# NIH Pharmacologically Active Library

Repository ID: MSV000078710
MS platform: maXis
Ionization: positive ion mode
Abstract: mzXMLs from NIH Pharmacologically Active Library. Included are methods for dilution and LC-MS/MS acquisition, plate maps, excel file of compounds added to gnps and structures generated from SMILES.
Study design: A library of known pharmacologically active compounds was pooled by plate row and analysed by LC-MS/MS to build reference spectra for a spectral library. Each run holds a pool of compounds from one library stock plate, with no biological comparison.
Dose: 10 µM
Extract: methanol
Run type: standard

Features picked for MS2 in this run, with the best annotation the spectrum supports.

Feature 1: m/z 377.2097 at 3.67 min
55.9909   2, 61.9217   2
65.0663   2, 91.0542   11 [C7H7+]
102.0543   16 [C4H8NO2+], 105.0689   4 [C8H9+]
106.9083   2, 115.0533   10 [C9H7+]
116.0654   3, 117.0697   91 [C9H9+]
118.0718   21, 130.0605   3
130.0862   47 [C6H12NO2+], 131.0857   5 [C10H11+]
134.0959   25 [C9H12N+], 160.0606   3
160.0807   2, 160.1122   89 [C11H14N+]
161.1139   11, 179.0180   2
202.1114   3, 206.1172   8 [C12H16NO2+ loss of C8H13NO3]
232.1331   5 [C14H18NO2+ loss of C6H11NO3], 234.1489   100 [C14H20NO2+ loss of C6H9NO3]
235.1524   23, 256.2678   2
303.1706   21 [C17H23N2O3+ loss of C3H6O2], 304.1682   4
-> Enalapril, CCOC(=O)C(CCc1ccccc1)NC(C)C(=O)N1CCCC1C(=O)O or a close isomer (C20H28N2O5, [M+H]+). Estimated probability 0.98.
Chance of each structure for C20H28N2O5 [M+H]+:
  Enalapril, CCOC(=O)C(CCc1ccccc1)NC(C)C(=O)N1CCCC1C(=O)O (0.98)
  not listed (0.02)

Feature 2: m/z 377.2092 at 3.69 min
47.9653   2, 91.0540   14 [C7H7+]
91.0786   3, 98.0609   4
102.0551   13 [C4H8NO2+], 105.0688   5 [C8H9+]
113.8965   3, 115.0540   11 [C9H7+]
117.0700   100 [C9H9+], 118.0735   7
128.0595   3, 130.0857   22 [C6H12NO2+]
131.0875   9, 134.0954   23 [C9H12N+]
143.0901   4, 144.0796   2
145.0693   3, 160.1118   72 [C11H14N+]
161.1140   8, 162.1281   3
206.1180   4, 206.1517   3
232.1317   5 [C14H18NO2+ loss of C6H11NO3], 234.1483   76 [C14H20NO2+ loss of C6H9NO3]
235.1507   7, 236.1512   4
303.1711   16 [C17H23N2O3+ loss of C3H6O2], 304.1747   3
-> Enalapril, CCOC(=O)C(CCc1ccccc1)NC(C)C(=O)N1CCCC1C(=O)O or a close isomer (C20H28N2O5, [M+H]+). Estimated probability 0.96.
Chance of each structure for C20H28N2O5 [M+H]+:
  Enalapril, CCOC(=O)C(CCc1ccccc1)NC(C)C(=O)N1CCCC1C(=O)O (0.96)
  not listed (0.04)

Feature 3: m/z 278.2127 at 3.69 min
105.0694   27 [C8H9+ loss of C9H19NO2], 116.0601   13
117.0719   15, 119.0834   14 [C9H11+ loss of C8H17NO2]
128.0641   18, 129.0689   18 [C10H9+ loss of C7H19NO2]
130.1239   27 [C7H16NO+ from *CC(O)C(C)NC(C)C], 131.0485   14 [C9H7O+ loss of C8H21NO]
131.0863   45 [C10H11+ from *c1ccc(C)c2c1CCC2], 132.0557   15
133.0641   12 [C9H9O+ loss of C8H19NO], 143.0861   22 [C11H11+ loss of C6H17NO2]
145.0650   20 [C10H9O+ loss of C7H19NO], 145.1010   45 [C11H13+ loss of C6H15NO2]
146.0733   64, 147.0804   47 [C10H11O+ from *Oc1ccc(C)c2c1CCC2]
148.0826   12, 149.0962   17 [C10H13O+ from *Oc1ccc(C)c2c1CCC2]
161.0970   100 [C11H13O+ from *COc1ccc(C)c2c1CCC2], 162.1004   28
171.0781   17, 173.0981   16
173.1278   11, 176.1139   13
187.1062   14, 201.1261   53 [C14H17O+ loss of C3H11NO]
236.1626   17 [C14H22NO2+ loss of C3H6], 278.2117   24 [precursor]
-> C17H27NO2, seen as [M+H]+; assigned to Zenidolol, Cc1ccc(OCC(O)C(C)NC(C)C)c2c1CCC2. Estimated probability 1.00.
Chance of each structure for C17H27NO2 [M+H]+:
  Zenidolol, Cc1ccc(OCC(O)C(C)NC(C)C)c2c1CCC2 (1.00)
  not listed (0.00)

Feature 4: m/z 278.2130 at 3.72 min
77.9175   12, 103.0515   18
105.0707   56 [C8H9+ loss of C9H19NO2], 114.0856   12
117.0712   21 [C9H9+ loss of C8H19NO2], 119.0864   16 [C9H11+ loss of C8H17NO2]
121.0657   33 [C8H9O+ loss of C9H19NO], 129.0692   16 [C10H9+ loss of C7H19NO2]
130.0769   26, 130.1233   14 [C7H16NO+ from *CC(O)C(C)NC(C)C]
130.1459   12, 131.0852   51 [C10H11+ from *c1ccc(C)c2c1CCC2]
133.0645   16 [C9H9O+ loss of C8H19NO], 133.1001   16 [C10H13+ from *c1ccc(C)c2c1CCC2]
145.1008   56 [C11H13+ loss of C6H15NO2], 146.0717   59
147.0802   33 [C10H11O+ from *Oc1ccc(C)c2c1CCC2], 148.0736   20 [C9H10NO+ loss of C8H18O]
148.0864   13, 152.9473   12
161.0957   99 [C11H13O+ from *COc1ccc(C)c2c1CCC2], 162.0987   18
168.0959   12, 173.0969   34
173.1340   44 [C13H17+ loss of C4H11NO2], 186.1021   20
201.1258   100 [C14H17O+ loss of C3H11NO], 278.2093   26 [precursor]
-> C17H27NO2, seen as [M+H]+; assigned to Zenidolol, Cc1ccc(OCC(O)C(C)NC(C)C)c2c1CCC2. Estimated probability 0.98.
Chance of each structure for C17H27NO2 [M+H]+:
  Zenidolol, Cc1ccc(OCC(O)C(C)NC(C)C)c2c1CCC2 (0.98)
  not listed (0.02)

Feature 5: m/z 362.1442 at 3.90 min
81.0565   8, 95.0522   8
103.0562   17 [C5H11S+], 109.9632   11
110.0342   9, 119.0484   44 [C8H7O+]
124.9671   10, 125.0061   9 [C6H5OS+]
131.0488   38 [C9H7O+], 132.0584   47
136.0120   9, 137.0046   100 [C7H5OS+]
137.0391   9, 138.0103   22
139.0233   29, 140.0309   11
147.0255   12 [C9H7S+], 150.0128   20
163.0247   21, 163.0584   11 [C10H11S+ loss of C9H13NO4]
164.0288   14, 164.9395   9
165.0365   89 [C9H9OS+ from *CC1CSc2ccccc2O1], 166.0384   19
188.9219   11, 208.0784   86 [C11H14NOS+ from *CCNCC1CSc2ccccc2O1]
210.0707   11, 219.0238   10
-> C19H23NO4S, seen as [M+H]+; assigned to Benoxathian, COc1cccc(OC)c1OCCNCC1CSc2ccccc2O1. Estimated probability 1.00.
Chance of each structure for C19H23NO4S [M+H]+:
  Benoxathian, COc1cccc(OC)c1OCCNCC1CSc2ccccc2O1 (1.00)
  not listed (0.00)

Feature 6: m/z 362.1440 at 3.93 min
90.0275   6, 91.0539   12 [C7H7+]
95.0487   8 [C6H7O+], 101.0375   6 [C8H5+]
103.0558   7, 110.0341   7
119.0495   19 [C8H7O+], 119.0927   6
123.1161   7 [C9H15+], 131.0480   25 [C9H7O+]
132.0561   44, 135.0274   6 [C8H7S+]
137.0052   81 [C7H5OS+], 138.0070   13
139.0207   20 [C7H7OS+], 143.0503   8
148.1269   6, 150.0118   9
163.0220   12 [C9H7OS+ loss of C10H17NO3], 164.0173   6 [C8H6NOS+ loss of C11H18O3]
165.0363   100 [C9H9OS+ from *CC1CSc2ccccc2O1], 166.0345   9
167.0276   10, 202.1046   6 [C9H16NO4+ loss of C10H8S]
208.0781   54 [C11H14NOS+ from *CCNCC1CSc2ccccc2O1], 209.0824   13
211.0908   6, 216.1173   12
-> C19H23NO4S, seen as [M+H]+; assigned to Benoxathian, COc1cccc(OC)c1OCCNCC1CSc2ccccc2O1. Estimated probability 1.00.
Chance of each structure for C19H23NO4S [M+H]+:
  Benoxathian, COc1cccc(OC)c1OCCNCC1CSc2ccccc2O1 (1.00)
  not listed (0.00)

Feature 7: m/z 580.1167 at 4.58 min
131.1424   29 [C8H19O+], 147.9935   36
162.0219   49 [C5H8NO3S+], 175.0049   36
187.9492   26 [CH2NO8S+], 190.0159   38
204.0096   36, 205.0117   29
207.0215   27, 216.1291   26
223.0316   35, 231.0022   28
232.0055   100, 246.0473   35
248.9885   97, 250.9915   33
266.0488   30, 275.0509   26
280.0066   25, 281.0111   35
313.1959   27, 330.0460   27
346.0396   28, 374.0295   26
375.0248   44, 376.0235   25
450.0523   28, 495.3757   25
-> C21H27N5O9S2, seen as [M+Na]+; assigned to cefpodoxime proxetil, COCC1=C(C(=O)OC(C)OC(=O)OC(C)C)N2C(=O)C(NC(=O)C(=NOC)c3csc(N)n3)C2SC1. Estimated probability 0.93.
Chance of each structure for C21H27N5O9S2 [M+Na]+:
  cefpodoxime proxetil, COCC1=C(C(=O)OC(C)OC(=O)OC(C)C)N2C(=O)C(NC(=O)C(=NOC)c3csc(N)n3)C2SC1 (0.93)
  not listed (0.07)

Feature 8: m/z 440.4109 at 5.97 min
68.0049   3, 71.1055   3
91.0521   3, 100.1095   3
100.9897   3, 102.0932   23
105.0235   3, 107.0731   3
109.0999   3, 111.1419   3
123.1191   4, 133.0766   2
135.1185   3, 143.1172   3
184.2054   3, 229.2889   3
236.9006   3, 283.2626   100 [C18H35O2+ loss of C9H19NO]
284.2652   22, 285.2658   4
300.2886   18 [C18H38NO2+ loss of C9H16O], 301.2923   3
340.2074   3, 340.3194   57 [C21H42NO2+ loss of C6H12O]
341.3221   26, 342.3228   3
422.3949   4 [C27H52NO2+ loss of H2O], 440.4112   12 [precursor]
-> C27H54NO3+; most likely C27H53NO3 as [M+H]+. No structure assigned. Estimated probability 0.94.
Chance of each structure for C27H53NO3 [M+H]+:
  CCCCCCCCCCCCCCCC(=O)OCCN1C(C)(C)CC(O)CC1(C)C (in silico) (0.21)
  not listed (0.79)

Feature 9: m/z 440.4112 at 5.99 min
95.0826   5, 102.0905   16 [C5H12NO+]
103.0967   3, 119.0884   7
123.1140   7, 128.1110   4
141.1122   3, 159.0801   3
184.1690   7 [C11H22NO+], 204.0743   3
209.0918   3, 271.9110   3
275.1171   3, 279.0463   3
281.1348   3, 283.2621   100 [C18H35O2+ loss of C9H19NO]
284.2653   17, 285.2725   5
300.2882   9 [C18H38NO2+ loss of C9H16O], 301.2947   4
318.0828   3, 340.3202   68 [C21H42NO2+ loss of C6H12O]
341.3206   16, 342.3229   3
355.0687   3, 365.1414   3
366.3438   4, 440.4068   16 [precursor]
-> C27H54NO3+; most likely C27H53NO3 as [M+H]+. No structure assigned. Likely class: Fatty Acyls. Estimated probability 0.94.
Chance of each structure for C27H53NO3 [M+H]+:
  CCCCCCCCCCCCCCCC(=O)OCCN1C(C)(C)CC(O)CC1(C)C (in silico) (0.21)
  not listed (0.79)

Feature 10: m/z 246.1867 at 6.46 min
100.9636   2, 121.1038   2
134.0952   3, 135.0920   1
146.0992   1, 148.0713   1
149.9323   2, 155.1732   2
159.1077   2, 159.9498   2
174.1284   4, 189.1143   2
190.1201   2, 200.1055   3
201.1108   2, 203.1270   2
214.1219   6, 215.1291   8
216.1358   8 [C14H18NO+ loss of C2H6], 216.9756   2
217.1421   4, 221.1008   2
230.1538   100 [C15H20NO+ loss of CH4], 231.1591   35
232.1669   2, 232.9621   2
240.8749   2, 246.1848   72 [precursor]
-> C16H24NO+; most likely C16H23NO as [M+H]+. No structure assigned. Estimated probability 0.92.
Chance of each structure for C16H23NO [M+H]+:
  5,7-ditert-butyl-2-methyl-1,3-benzoxazole, Cc1nc2cc(C(C)(C)C)cc(C(C)(C)C)c2o1 (0.33)
  6,8-ditert-butyl-2H-pyrano[2,3-c]pyridine, CC(C)(C)c1cc2c(c(C(C)(C)C)n1)OCC=C2 (0.04)
  not listed (0.63)

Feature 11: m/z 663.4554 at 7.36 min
147.1104   9, 162.9094   10
163.9364   11, 165.1235   10
257.1894   9 [C18H25O+], 269.1296   10
271.1075   9 [C13H20O4P+], 281.1080   9
289.1023   13 [C23H13+], 311.2945   9
312.3089   10, 328.0706   9
346.1654   9, 384.1465   9
388.0896   9, 439.1950   18
440.2009   13, 495.2673   46 [C30H40O4P+ loss of C12H24]
496.0538   10, 496.2648   23
551.3211   100 [C34H48O4P+ loss of C8H16], 552.3194   32
597.0952   10, 607.3901   40 [C38H56O4P+ loss of C4H8]
608.3845   13, 625.2480   11
661.4396   11, 663.4543   24 [precursor]
-> Ion formula C42H64O4P+; adduct and structure open. Estimated probability 0.96.
Chance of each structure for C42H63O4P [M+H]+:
  Tris(2,4-di-tert-butylphenyl)phosphate, CC(C)(C)c1ccc(OP(=O)(Oc2ccc(C(C)(C)C)cc2C(C)(C)C)Oc2ccc(C(C)(C)C)cc2C(C)(C)C)c(C(C)(C)C)c1 (0.17)
  tris(2,5-ditert-butylphenyl) phosphate, CC(C)(C)c1ccc(C(C)(C)C)c(OP(=O)(Oc2cc(C(C)(C)C)ccc2C(C)(C)C)Oc2cc(C(C)(C)C)ccc2C(C)(C)C)c1 (0.03)
  not listed (0.80)

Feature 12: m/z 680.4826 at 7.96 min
226.9502   6, 251.0371   7
327.0766   12, 328.0750   5
358.3994   5, 363.1658   6
364.1878   4, 383.0640   5
383.1411   42 [C22H24O4P+], 384.1405   10
419.4019   4, 439.2007   84 [C26H32O4P+]
440.2029   15, 441.2126   9 [C26H34O4P+]
495.2620   100 [C30H40O4P+ loss of C12H27N], 495.3654   4
496.2666   37, 497.2718   8
551.3235   65 [C34H48O4P+ loss of C8H19N], 552.3260   30
607.3887   59 [C38H56O4P+ loss of C4H11N], 608.3926   37
609.4050   7 [C38H58O4P+ loss of C4H9N], 663.4434   15
664.4470   7, 669.4556   4
677.4543   8, 678.7312   4
-> Ion formula C42H67NO4P+; adduct and structure open. Estimated probability 0.94.

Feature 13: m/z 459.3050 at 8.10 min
91.0532   1, 95.0496   5
105.0701   1, 119.0863   1
132.0936   1, 141.0100   5
147.1161   7 [C11H15+], 148.1187   1
159.0198   6 [C6H8O3P+], 215.0810   1
217.0358   2, 218.0456   1
235.0517   100, 236.0535   12
237.0566   2, 253.0588   1
291.1140   72 [C16H20O3P+ loss of C12H24], 292.1176   14
293.1156   1, 347.1758   46 [C20H28O3P+ loss of C8H16]
348.1796   9, 349.1829   2
403.2305   1
-> C28H44O3P+; most likely C28H43O3P as [M+H]+. No structure assigned. Estimated probability 0.90.
Chance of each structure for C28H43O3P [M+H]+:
  bis(2,4-ditert-butylphenyl) hydrogen phosphite, CC(C)(C)c1ccc(OP(O)Oc2ccc(C(C)(C)C)cc2C(C)(C)C)c(C(C)(C)C)c1 (0.49)
  bis(3,5-ditert-butylphenyl) hydrogen phosphite, CC(C)(C)c1cc(OP(O)Oc2cc(C(C)(C)C)cc(C(C)(C)C)c2)cc(C(C)(C)C)c1 (0.03)
  bis(3,4-ditert-butylphenyl) hydrogen phosphite, CC(C)(C)c1ccc(OP(O)Oc2ccc(C(C)(C)C)c(C(C)(C)C)c2)cc1C(C)(C)C (0.03)
  not listed (0.45)

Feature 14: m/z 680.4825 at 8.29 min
147.1202   4, 251.0449   3
307.1108   2, 307.1195   5
327.0784   17, 383.1370   33 [C22H24O4P+]
383.1971   4, 384.1418   6
439.2008   60 [C26H32O4P+], 440.2062   15
441.2080   6, 472.1547   2
495.2641   100 [C30H40O4P+ loss of C12H27N], 496.2670   28
497.2674   6, 550.8851   2
551.3267   72 [C34H48O4P+ loss of C8H19N], 552.3297   20
553.3307   5, 607.3907   42 [C38H56O4P+ loss of C4H11N]
608.3900   25 [C37H55NO4P+ loss of C5H12], 609.3906   3
662.8906   2, 663.4577   12 [C42H64O4P+ loss of NH3]
664.4526   5 [C41H63NO4P+ loss of CH4], 665.4280   2
677.3389   2, 677.4405   5
-> Ion formula C42H67NO4P+; adduct and structure open. Estimated probability 0.94.

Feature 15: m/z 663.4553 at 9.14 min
122.0931   12, 164.1088   13
317.1679   14, 318.9498   14
327.0876   12, 345.1653   58 [C27H21+]
354.2818   13, 370.2596   19
401.2278   29, 402.2260   14
439.2032   30 [C26H32O4P+], 495.2646   82 [C30H40O4P+ loss of C12H24]
496.2646   53, 525.3412   13
548.8643   13, 551.3265   100 [C34H48O4P+ loss of C8H16]
551.4272   17, 552.3305   51
553.3262   13, 553.3564   18
554.3615   16, 595.0551   14
607.3916   49 [C38H56O4P+ loss of C4H8], 608.3909   51
609.3878   13, 622.5145   14
661.4440   13, 663.4487   52
-> Ion formula C42H64O4P+; adduct and structure open. Estimated probability 0.98.
Chance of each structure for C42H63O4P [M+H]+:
  Tris(2,4-di-tert-butylphenyl)phosphate, CC(C)(C)c1ccc(OP(=O)(Oc2ccc(C(C)(C)C)cc2C(C)(C)C)Oc2ccc(C(C)(C)C)cc2C(C)(C)C)c(C(C)(C)C)c1 (0.43)
  tris(2,6-ditert-butylphenyl) phosphate, CC(C)(C)c1cccc(C(C)(C)C)c1OP(=O)(Oc1c(C(C)(C)C)cccc1C(C)(C)C)Oc1c(C(C)(C)C)cccc1C(C)(C)C (0.09)
  not listed (0.48)
